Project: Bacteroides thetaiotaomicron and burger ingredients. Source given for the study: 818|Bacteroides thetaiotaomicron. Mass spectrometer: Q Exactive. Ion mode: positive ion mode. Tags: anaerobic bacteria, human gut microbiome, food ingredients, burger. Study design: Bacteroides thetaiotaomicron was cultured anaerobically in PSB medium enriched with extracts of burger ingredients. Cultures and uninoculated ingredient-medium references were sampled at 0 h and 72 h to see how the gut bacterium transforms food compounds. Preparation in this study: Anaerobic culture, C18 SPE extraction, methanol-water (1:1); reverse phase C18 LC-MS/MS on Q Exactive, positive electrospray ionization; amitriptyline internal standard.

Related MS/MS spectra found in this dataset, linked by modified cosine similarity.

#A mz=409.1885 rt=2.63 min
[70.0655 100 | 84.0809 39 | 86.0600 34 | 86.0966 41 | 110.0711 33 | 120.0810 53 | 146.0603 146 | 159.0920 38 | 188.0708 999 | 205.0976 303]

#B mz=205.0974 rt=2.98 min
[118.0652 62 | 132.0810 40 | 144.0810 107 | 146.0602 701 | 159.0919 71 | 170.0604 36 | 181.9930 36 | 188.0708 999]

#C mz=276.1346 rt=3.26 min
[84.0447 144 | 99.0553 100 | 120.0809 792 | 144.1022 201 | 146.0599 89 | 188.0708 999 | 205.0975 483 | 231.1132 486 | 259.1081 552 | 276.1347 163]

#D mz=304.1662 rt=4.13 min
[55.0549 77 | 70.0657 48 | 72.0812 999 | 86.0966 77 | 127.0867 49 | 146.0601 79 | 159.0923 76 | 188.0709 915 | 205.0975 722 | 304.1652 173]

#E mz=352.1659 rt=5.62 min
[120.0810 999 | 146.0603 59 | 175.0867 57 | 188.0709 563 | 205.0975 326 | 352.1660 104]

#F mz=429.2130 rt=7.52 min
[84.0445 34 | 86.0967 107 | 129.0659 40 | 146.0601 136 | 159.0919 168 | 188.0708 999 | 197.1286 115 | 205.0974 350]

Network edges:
E vs D: delta m/z 47.9997, +C4
F vs D: delta m/z 125.0468, +C6H7NO2
E vs C: delta m/z 76.0313, +C6H4
F vs A: delta m/z 20.0244, +H4O
F vs B: delta m/z 224.1156, +C11H16N2O3

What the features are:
D: Peaks explained: 188.0709 C11H10NO2+, 72.0812 C4H10N+. Putatively Val-trp (C16H21N3O3, [M+H]+): CC(C)C(N)C(=O)NC(Cc1c[nH]c2ccccc12)C(=O)O. Class: Organic acids and derivatives > Carboxylic acids and derivatives.
E: Level 2: H-phe-trp-oh | C20H21N3O3 | [M+H]+ | NC(Cc1ccccc1)C(=O)NC(Cc1c[nH]c2ccccc12)C(=O)O. Belongs to Carboxylic acids and derivatives.
F: Tentative composition C22H29N4O5+.
C: Composition C14H18N3O3+; not identified further. Likely class: Carboxylic acids and derivatives. Confidence 1.00.
A: Fragments: 205.0976 C11H13N2O2+, 188.0708 C11H10NO2+, 146.0603 C9H8NO+. Composition C22H25N4O4+; not identified further. Likely class: Indoles and derivatives. Confidence 1.00.
B: The precursor loses H3N (ammonia) to 188.0708, CH2O2 (formic acid (or H2O + CO)) to 159.0919. Marker ions: 159.0919 tryptophan immonium. Neutral formula C11H12N2O2 ([M+H]+); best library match Tryptophan, SMILES NC(Cc1c[nH]c2ccccc12)C(=O)O. The spectrum does not separate it from O=C(O)CNCc1c[nH]c2ccccc12. Class: Organoheterocyclic compounds > Indoles and derivatives.
